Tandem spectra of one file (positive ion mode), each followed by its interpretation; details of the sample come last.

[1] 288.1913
97.043 42
100.079 112
110.074 185
112.078 118
118.087 43 C5H12NO2+
120.076 39
121.084 65
128.064 33
130.056 39
132.040 60 C3H6N3O3+
132.107 34
143.120 999 C7H15N2O+
144.123 151
145.044 39
146.061 53 C9H8NO+
156.085 36
171.113 98 C8H15N2O2+
172.089 36
172.122 41
175.115 42
199.132 34
213.122 78 C10H17N2O3+ (loss of C3H9NO)
217.155 77 C10H21N2O3+ (loss of C3H5NO)
219.136 36
242.095 35
242.126 38
269.082 39
286.117 41
Likely formula C13H25N3O4 ([M+H]+, ion C13H26N3O4+). Class: Carboxylic acids and derivatives. Eluted at 1.0 min.
Ranked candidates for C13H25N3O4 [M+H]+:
- Val-Ala-Val, CC(NC(=O)C(N)C(C)C)C(=O)NC(C(=O)O)C(C)C: 6%
- Gly-Ile-Val, CCC(C)C(NC(=O)CN)C(=O)NC(C(=O)O)C(C)C: 6%
- Gly-Leu-Val, CC(C)CC(NC(=O)CN)C(=O)NC(C(=O)O)C(C)C: 3%
- other: 85%

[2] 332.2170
96.077 23
101.072 50 C4H9N2O+
102.055 24
110.075 51
116.072 25
118.084 39
126.111 26
137.059 32
142.125 107
143.120 145
144.101 32
147.114 25
149.029 29
149.060 39
155.048 44
169.134 37
178.042 24
187.145 999 C9H19N2O2+
188.148 93
197.123 50
203.086 30
207.141 22
215.973 22
225.088 21
229.145 25
241.097 21
257.120 21
270.156 24
Likely formula C15H29N3O5 ([M+H]+, ion C15H30N3O5+). Eluted at 1.5 min.
Ranked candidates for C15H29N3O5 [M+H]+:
- Thr-Ile-Val, CCC(C)C(NC(=O)C(N)C(C)O)C(=O)NC(C(=O)O)C(C)C: 13%
- Thr-Leu-Val, CC(C)CC(NC(=O)C(N)C(C)O)C(=O)NC(C(=O)O)C(C)C: 9%
- other: 78%

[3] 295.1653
107.052 45
107.085 74 C8H11+
108.019 50
110.074 120
114.066 41
119.004 41
119.049 206 C8H7O+
119.085 42 C9H11+
121.080 44
123.097 41
136.047 106
136.077 999 C8H10NO+
139.042 58
146.074 55
150.096 44
152.072 41 C8H10NO2+
153.096 74
156.063 90
157.081 41
165.054 49
165.082 43
166.062 44
169.095 53
187.111 44
199.105 47
204.142 41
241.937 41
260.091 41
Likely formula C15H22N2O4 ([M+H]+, ion C15H23N2O4+). Eluted at 2.2 min.

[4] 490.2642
102.058 32
120.082 215 C8H10N+
129.063 24
129.099 25
130.051 90 C5H8NO3+
143.120 45
147.077 433 C5H11N2O3+
148.078 25
157.131 24
171.113 90 C8H15N2O2+
173.089 29
185.130 22
185.165 31
198.127 34
201.080 23
201.124 53 C9H17N2O3+
215.137 28
219.126 44
219.150 122 C13H19N2O+
227.101 103
228.108 22
229.116 33
244.128 999 C10H18N3O4+
245.131 103
247.136 27
258.107 22
391.197 21
Composition C24H36N5O6+; not identified further. Eluted at 2.5 min.

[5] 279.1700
103.059 71
105.073 31
107.048 29
108.050 84
114.054 28
120.082 999 C8H10N+
121.086 141
124.090 143
128.061 26
129.100 55
141.106 27
149.024 103 C8H5O3+
149.072 48 C8H9N2O+
155.052 26
156.017 105
162.117 27
166.086 94 C9H12NO2+
167.082 266 C8H11N2O2+
171.082 51 C12H11O+
185.104 47
186.091 55 C12H12NO+ (loss of C3H11NO2)
187.153 26
204.043 192
213.116 45
214.122 29
221.136 32
233.137 51
250.114 28
Likely formula C15H22N2O3 ([M+H]+, ion C15H23N2O3+). Class: Carboxylic acids and derivatives. Eluted at 2.8 min.

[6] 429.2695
101.074 37
110.070 93
114.070 83
129.105 60
136.081 85
157.099 139
159.078 45
166.062 51 C7H8N3O2+
167.085 71 C13H11+
169.061 39
173.129 64 C8H17N2O2+
183.113 48 C9H15N2O2+
183.149 44 C10H19N2O+
184.076 118 C12H10NO+
185.093 92 C8H13N2O3+
187.077 45 C12H11O2+
189.126 65
197.131 55
201.124 77 C9H17N2O3+
213.091 37
213.123 41 C10H17N2O3+
215.136 198
229.155 999 C11H21N2O3+
230.154 136 C15H20NO+
237.126 53 C12H17N2O3+
243.134 52 C11H19N2O4+
268.123 38
316.184 48
Likely formula C20H36N4O6 ([M+H]+, ion C20H37N4O6+). Eluted at 2.9 min.
Ranked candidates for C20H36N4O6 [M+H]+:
- CCC(C)C(N)C(=O)NC(CO)C(=O)N1CCCC1C(=O)NC(C(=O)O)C(C)CC (in silico): 5%
- CCC(C)C(NC(=O)C1CCCN1C(=O)C(NC(=O)C(N)C(C)C)C(C)O)C(=O)O (in silico): 3%
- CC(C)CC(NC(=O)C1CCCN1C(=O)C(NC(=O)C(N)C(C)C)C(C)O)C(=O)O (in silico): 3%
- other: 89%

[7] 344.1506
107.083 63
109.070 27
119.087 43
120.081 30
121.102 94 C9H13+
123.081 35
129.057 23
129.098 50
135.081 158 C9H11O+
135.119 53 C10H15+
136.085 50
137.100 48
145.099 35
149.096 202 C10H13O+
149.128 24
150.100 29
163.078 29
163.150 255 C12H19+
164.152 53
173.134 180 C13H17+
191.144 999 C13H19O+
192.145 127
201.127 47 C14H17O+
219.137 412 C14H19O2+
220.143 69
228.098 24
233.032 33
327.077 117
Composition C16H26NO5S+; not identified further. Eluted at 3.7 min.

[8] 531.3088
126.022 168 C2H8NO3S+
199.150 105 C15H19+
208.065 126 C7H14NO4S+
209.132 69
211.143 55 C11H19N2O2+
225.165 73 C17H21+
227.141 180 C11H19N2O3+
235.148 65
253.161 181
255.209 84 C14H27N2O2+
267.169 62 C14H23N2O3+
307.242 90
317.225 205
318.229 70
335.234 999 C19H31N2O3+
336.238 244
352.157 92
353.245 359 C19H33N2O4+
354.251 136 C16H36NO7+
371.259 110 C24H35O3+
460.180 58
460.249 441
461.257 129 C23H41O7S+ (loss of C3H6N2)
462.250 52
478.258 526
479.267 174
496.271 227 C26H42NO6S+ (loss of H2O + NH3)
497.274 101
Likely formula C26H43NO7S ([M+NH4]+, ion C26H47N2O7S+). Eluted at 4.0 min.
Ranked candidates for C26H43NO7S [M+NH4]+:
- 7-oxo-taurodeoxycholate, CC(CCC(=O)NCCS(=O)(=O)O)C1CCC2C3C(=O)CC4CC(O)CCC4(C)C3CC(O)C12C: 48%
- other: 52%

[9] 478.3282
104.108 556 C5H14NO+
125.002 195
184.074 999 C5H15NO4P+
185.075 53
258.111 61 C8H21NO6P+
299.254 21
417.228 23
478.330 122 precursor
Composition C24H49NO6P+; not identified further. Eluted at 5.6 min.

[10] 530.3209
97.107 59
104.108 584 C5H14NO+
125.067 53
139.117 58
145.098 46
146.982 526 C2H5NaO4P+
164.994 46
171.113 58
176.981 53
184.073 318
199.102 63
202.082 49
227.147 79
227.176 49
325.277 195
326.280 68
337.264 51
352.168 52
399.329 49
427.233 70
431.246 125
462.271 98
469.286 210
470.267 53 C22H42NNaO6P+ (loss of C3H8O)
471.249 999 C22H41NaO7P+ (loss of C3H9N)
472.250 365
475.177 87
475.277 717
Likely formula C25H50NO7P ([M+Na]+, ion C25H50NNaO7P+). Class: Glycerophospholipids. Eluted at 5.8 min.

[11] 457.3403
120.968 824
138.981 45
184.887 21
233.091 999 C8H19NaO4P+
234.095 65
251.102 95
274.110 37
345.214 343
346.221 70
363.220 44
455.334 25
457.344 208 precursor
[M+Na]+, C24H51O4P, CCCCC(CC)COP(=O)(OCC(CC)CCCC)OCC(CC)CCCC, Tris(2-ethylhexyl)phosphate [level 2]. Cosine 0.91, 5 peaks. Eluted at 8.7 min.

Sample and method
Source given for the study: animalia
MS platform: maXis
Preparation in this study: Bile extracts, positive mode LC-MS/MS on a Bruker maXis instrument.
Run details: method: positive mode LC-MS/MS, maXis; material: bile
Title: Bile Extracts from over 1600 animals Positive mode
Keywords: Bile Acids, Animals, Bile Salts
